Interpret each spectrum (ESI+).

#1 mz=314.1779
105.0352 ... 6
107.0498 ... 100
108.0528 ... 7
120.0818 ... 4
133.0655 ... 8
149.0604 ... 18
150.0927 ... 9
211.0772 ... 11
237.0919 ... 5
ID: Composition C19H24NO3+; not identified further. (p = 1.00). Elutes at 3.2 min.
Annotated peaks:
  105.0352 = C7H5O+
  107.0498 = C7H7O+
  120.0818 = C8H10N+
  133.0655 = C9H9O+
  149.0604 = C9H9O2+
  150.0927 = C9H12NO+
  211.0772 = C14H11O2+
  237.0919 = C16H13O2+ (C3H11NO lost)

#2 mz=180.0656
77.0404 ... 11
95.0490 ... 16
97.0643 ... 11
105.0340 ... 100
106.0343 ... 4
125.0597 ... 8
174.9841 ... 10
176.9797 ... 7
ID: Composition C9H10NO3+; not identified further. Class: Benzene and substituted derivatives. (p = 1.00). Elutes at 1.6 min.
Annotated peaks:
  77.0404 = C6H5+
  95.0490 = C6H7O+ (C3H3NO2 lost)
  97.0643 = C6H9O+ (C3HNO2 lost)
  105.0340 = C7H5O+ (C2H5NO2 lost)
  125.0597 = C7H9O2+ (C2HNO lost)

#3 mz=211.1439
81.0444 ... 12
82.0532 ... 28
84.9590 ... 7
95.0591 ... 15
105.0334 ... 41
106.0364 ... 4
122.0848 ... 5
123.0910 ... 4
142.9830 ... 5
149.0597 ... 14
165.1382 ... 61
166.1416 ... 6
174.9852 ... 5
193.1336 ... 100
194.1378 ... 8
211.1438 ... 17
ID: Likely formula C11H18N2O2 ([M+H]+, ion C11H19N2O2+). (p = 0.98). Elutes at 2.0 min.
Ranked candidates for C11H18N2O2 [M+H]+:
  8-(1H-imidazol-2-yl)octanoic acid, O=C(O)CCCCCCCc1ncc[nH]1: 14%
  8-(1H-imidazol-5-yl)octanoic acid, O=C(O)CCCCCCCc1cnc[nH]1: 7%
  7-(1-methylimidazol-2-yl)heptanoic acid, Cn1ccnc1CCCCCCC(=O)O: 4%
  other: 75%
Annotated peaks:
  81.0444 = C4H5N2+
  95.0591 = C5H7N2+
  105.0334 = C7H5O+
  123.0910 = C7H11N2+ (C4H8O2 lost)
  165.1382 = C10H17N2+ (CH2O2 lost)
  193.1336 = C11H17N2O+ (H2O lost)
  211.1438 = C11H19N2O2+ (precursor)

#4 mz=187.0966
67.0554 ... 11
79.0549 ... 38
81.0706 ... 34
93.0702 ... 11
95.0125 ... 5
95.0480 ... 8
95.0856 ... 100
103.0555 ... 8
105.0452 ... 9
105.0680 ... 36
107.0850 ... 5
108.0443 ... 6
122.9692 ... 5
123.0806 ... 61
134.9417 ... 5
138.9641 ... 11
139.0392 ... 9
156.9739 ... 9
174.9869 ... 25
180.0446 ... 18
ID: Likely formula C9H14O4 ([M+H]+, ion C9H15O4+). (p = 0.96). Elutes at 2.6 min.
Annotated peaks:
  67.0554 = C5H7+
  79.0549 = C6H7+
  81.0706 = C6H9+
  93.0702 = C7H9+ (C2H6O4 lost)
  95.0125 = C5H3O2+ (C4H12O2 lost)
  95.0480 = C6H7O+ (C3H8O3 lost)
  95.0856 = C7H11+ (C2H4O4 lost)
  103.0555 = C8H7+ (CH8O4 lost)
  107.0850 = C8H11+ (CH4O4 lost)
  123.0806 = C8H11O+ (CH2O2 + H2O lost)
  139.0392 = C7H7O3+ (C2H8O lost)

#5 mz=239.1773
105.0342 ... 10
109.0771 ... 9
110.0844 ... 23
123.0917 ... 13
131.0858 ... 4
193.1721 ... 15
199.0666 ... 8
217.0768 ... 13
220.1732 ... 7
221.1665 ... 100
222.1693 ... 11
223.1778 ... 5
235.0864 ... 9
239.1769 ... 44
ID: Likely formula C13H22N2O2 ([M+H]+, ion C13H23N2O2+). (p = 0.92). Elutes at 3.1 min.
Annotated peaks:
  105.0342 = C7H5O+
  109.0771 = C6H9N2+
  123.0917 = C7H11N2+
  131.0858 = C10H11+
  193.1721 = C12H21N2+ (CH2O2 lost)
  221.1665 = C13H21N2O+ (H2O lost)
  239.1769 = C13H23N2O2+ (precursor)

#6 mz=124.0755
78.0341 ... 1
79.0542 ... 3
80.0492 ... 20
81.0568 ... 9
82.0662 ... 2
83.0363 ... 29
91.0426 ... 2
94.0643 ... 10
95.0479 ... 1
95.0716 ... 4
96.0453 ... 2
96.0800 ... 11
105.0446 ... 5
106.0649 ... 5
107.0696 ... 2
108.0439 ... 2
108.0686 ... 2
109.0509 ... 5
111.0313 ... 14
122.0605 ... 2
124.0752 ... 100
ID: Likely formula C7H9NO ([M+H]+, ion C7H10NO+). Class: Pyridines and derivatives. (p = 0.98). Elutes at 0.4 min.
Annotated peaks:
  78.0341 = C5H4N+ (C2H6O lost)
  79.0542 = C6H7+ (CH3NO lost)
  80.0492 = C5H6N+ (C2H4O lost)
  82.0662 = C5H8N+ (C2H2O lost)
  94.0643 = C6H8N+ (CH2O lost)
  95.0479 = C6H7O+ (CH3N lost)
  96.0453 = C5H6NO+ (C2H4 lost)
  96.0800 = C6H10N+ (CO lost)
  106.0649 = C7H8N+ (H2O lost)
  108.0439 = C6H6NO+ (CH4 lost)
  124.0752 = C7H10NO+ (precursor)

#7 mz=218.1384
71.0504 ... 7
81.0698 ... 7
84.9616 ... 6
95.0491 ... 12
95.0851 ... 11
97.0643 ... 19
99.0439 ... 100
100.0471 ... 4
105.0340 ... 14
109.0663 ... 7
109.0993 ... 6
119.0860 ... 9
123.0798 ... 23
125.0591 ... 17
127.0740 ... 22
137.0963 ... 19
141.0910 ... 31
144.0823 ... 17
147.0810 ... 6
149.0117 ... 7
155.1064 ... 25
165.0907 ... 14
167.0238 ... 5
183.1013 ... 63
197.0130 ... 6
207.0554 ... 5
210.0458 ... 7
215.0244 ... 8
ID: Likely formula C10H16O4 ([M+NH4]+, ion C10H20NO4+). (p = 0.97). Elutes at 1.6 min.
Ranked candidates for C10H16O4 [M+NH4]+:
  6,9-dioxo-decanoic acid, CC(=O)CCC(=O)CCCCC(=O)O: 32%
  4-acetyl-4-hydroxyoctane-2,7-dione, CC(=O)CCC(O)(CC(C)=O)C(C)=O: 3%
  other: 65%
Annotated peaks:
  71.0504 = C4H7O+
  81.0698 = C6H9+
  95.0491 = C6H7O+
  95.0851 = C7H11+
  97.0643 = C6H9O+
  99.0439 = C5H7O2+
  105.0340 = C7H5O+
  109.0663 = C7H9O+
  119.0860 = C9H11+ (CH9NO4 lost)
  123.0798 = C8H11O+ (C2H9NO3 lost)
  125.0591 = C7H9O2+ (C3H11NO2 lost)
  127.0740 = C7H11O2+ (C3H9NO2 lost)
  137.0963 = C9H13O+ (CH7NO3 lost)
  141.0910 = C8H13O2+ (C2H7NO2 lost)
  147.0810 = C10H11O+ (H9NO3 lost)
  155.1064 = C9H15O2+ (CH5NO2 lost)
  165.0907 = C10H13O2+ (2 H2O + NH3 lost)
  183.1013 = C10H15O3+ (H2O + NH3 lost)

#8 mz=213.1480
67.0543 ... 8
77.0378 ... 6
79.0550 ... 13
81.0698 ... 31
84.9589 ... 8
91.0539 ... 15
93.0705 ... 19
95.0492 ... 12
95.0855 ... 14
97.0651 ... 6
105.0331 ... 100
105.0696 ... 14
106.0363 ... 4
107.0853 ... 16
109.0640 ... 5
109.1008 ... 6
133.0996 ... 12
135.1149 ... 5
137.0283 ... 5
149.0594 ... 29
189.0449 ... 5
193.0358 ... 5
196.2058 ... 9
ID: Composition C12H21O3+; not identified further. (p = 0.99). Elutes at 4.7 min.
Annotated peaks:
  67.0543 = C5H7+
  77.0378 = C6H5+
  79.0550 = C6H7+
  81.0698 = C6H9+
  91.0539 = C7H7+
  93.0705 = C7H9+
  95.0492 = C6H7O+
  95.0855 = C7H11+
  97.0651 = C6H9O+
  105.0331 = C7H5O+
  105.0696 = C8H9+
  107.0853 = C8H11+
  109.0640 = C7H9O+
  109.1008 = C8H13+
  133.0996 = C10H13+ (C2H8O3 lost)

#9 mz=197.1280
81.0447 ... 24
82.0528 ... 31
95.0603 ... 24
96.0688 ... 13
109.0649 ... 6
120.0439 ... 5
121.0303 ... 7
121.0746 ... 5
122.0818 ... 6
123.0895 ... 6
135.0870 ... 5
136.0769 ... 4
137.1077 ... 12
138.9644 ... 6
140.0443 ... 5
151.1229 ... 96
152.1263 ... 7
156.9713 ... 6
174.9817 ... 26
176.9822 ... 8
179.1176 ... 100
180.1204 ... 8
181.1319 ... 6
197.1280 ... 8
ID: Likely formula C10H16N2O2 ([M+H]+, ion C10H17N2O2+). (p = 0.96). Elutes at 0.8 min.
Ranked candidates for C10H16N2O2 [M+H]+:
  7-(1H-imidazol-2-yl)heptanoic acid, O=C(O)CCCCCCc1ncc[nH]1: 15%
  7-(1H-imidazol-5-yl)heptanoic acid, O=C(O)CCCCCCc1cnc[nH]1: 8%
  other: 77%
Annotated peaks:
  81.0447 = C4H5N2+
  95.0603 = C5H7N2+
  109.0649 = C7H9O+ (C3H8N2O lost)
  120.0439 = C7H6NO+ (C3H11NO lost)
  121.0746 = C7H9N2+ (C3H8O2 lost)
  136.0769 = C8H10NO+ (C2H7NO lost)
  137.1077 = C8H13N2+ (C2H4O2 lost)
  151.1229 = C9H15N2+ (CH2O2 lost)
  179.1176 = C10H15N2O+ (H2O lost)
  197.1280 = C10H17N2O2+ (precursor)

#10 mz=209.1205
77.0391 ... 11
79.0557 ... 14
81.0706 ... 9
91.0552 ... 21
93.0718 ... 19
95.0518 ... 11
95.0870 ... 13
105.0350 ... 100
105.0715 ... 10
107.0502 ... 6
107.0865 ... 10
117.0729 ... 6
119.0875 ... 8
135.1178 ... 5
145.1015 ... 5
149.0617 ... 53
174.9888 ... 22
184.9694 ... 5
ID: Likely formula C12H16O3 ([M+H]+, ion C12H17O3+). Class: Benzene and substituted derivatives. (p = 0.93). Elutes at 4.1 min.
Ranked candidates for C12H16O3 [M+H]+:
  2-propoxyethyl benzoate, CCCOCCOC(=O)c1ccccc1: 33%
  2-propan-2-yloxyethyl benzoate, CC(C)OCCOC(=O)c1ccccc1: 9%
  other: 58%
Annotated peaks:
  77.0391 = C6H5+
  79.0557 = C6H7+
  81.0706 = C6H9+
  91.0552 = C7H7+
  93.0718 = C7H9+
  95.0870 = C7H11+
  105.0350 = C7H5O+
  105.0715 = C8H9+
  107.0502 = C7H7O+
  107.0865 = C8H11+
  119.0875 = C9H11+ (C3H6O3 lost)
  135.1178 = C10H15+ (C2H2O3 lost)
  145.1015 = C11H13+ (CH2O2 + H2O lost)
  149.0617 = C9H9O2+ (C3H8O lost)

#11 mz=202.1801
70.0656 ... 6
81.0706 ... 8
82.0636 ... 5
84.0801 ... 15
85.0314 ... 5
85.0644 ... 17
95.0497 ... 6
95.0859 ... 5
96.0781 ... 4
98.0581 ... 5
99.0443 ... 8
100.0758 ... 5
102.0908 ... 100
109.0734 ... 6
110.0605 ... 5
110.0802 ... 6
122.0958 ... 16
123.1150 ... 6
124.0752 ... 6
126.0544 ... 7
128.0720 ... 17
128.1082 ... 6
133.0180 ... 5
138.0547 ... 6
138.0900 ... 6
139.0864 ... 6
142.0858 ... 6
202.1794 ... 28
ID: Likely formula C11H23NO2 ([M+H]+, ion C11H24NO2+). (p = 0.91). Elutes at 0.4 min.
Ranked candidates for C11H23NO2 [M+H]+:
  4-Hydroxy-1-(2-hydroxyethyl)-2,2,6,6-tetramethylpiperidine, CC1(C)CC(O)CC(C)(C)N1CCO: 32%
  other: 68%
Annotated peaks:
  70.0656 = C4H8N+
  81.0706 = C6H9+
  82.0636 = C5H8N+
  84.0801 = C5H10N+
  85.0644 = C5H9O+
  95.0497 = C6H7O+
  95.0859 = C7H11+
  99.0443 = C5H7O2+
  100.0758 = C5H10NO+
  102.0908 = C5H12NO+
  122.0958 = C8H12N+ (C3H12O2 lost)
  128.1082 = C7H14NO+ (C4H10O lost)
  202.1794 = C11H24NO2+ (precursor)

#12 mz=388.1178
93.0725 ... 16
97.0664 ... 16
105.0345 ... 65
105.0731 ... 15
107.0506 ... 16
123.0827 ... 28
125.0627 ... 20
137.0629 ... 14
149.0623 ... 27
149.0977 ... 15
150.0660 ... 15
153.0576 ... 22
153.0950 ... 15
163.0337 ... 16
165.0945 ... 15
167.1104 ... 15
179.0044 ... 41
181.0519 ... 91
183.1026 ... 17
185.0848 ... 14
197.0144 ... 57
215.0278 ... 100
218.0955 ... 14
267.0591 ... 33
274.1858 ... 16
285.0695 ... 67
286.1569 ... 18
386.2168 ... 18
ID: Best formula C16H19F2N3O4S as [M+H]+; not identified further. Elutes at 3.7 min.
Annotated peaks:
  93.0725 = C4H10FO+
  97.0664 = C6H9O+
  105.0731 = C5H13S+
  123.0827 = C5H12FO2+
  125.0627 = C4H10FO3+
  165.0945 = C7H17O2S+
  286.1569 = C16H20N3O2+

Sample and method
Organism or sample type: Homo sapiens
Acquired on: impact
Study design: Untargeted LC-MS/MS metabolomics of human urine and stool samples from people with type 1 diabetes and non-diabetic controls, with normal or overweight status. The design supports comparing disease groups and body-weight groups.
Material: Urine
Method: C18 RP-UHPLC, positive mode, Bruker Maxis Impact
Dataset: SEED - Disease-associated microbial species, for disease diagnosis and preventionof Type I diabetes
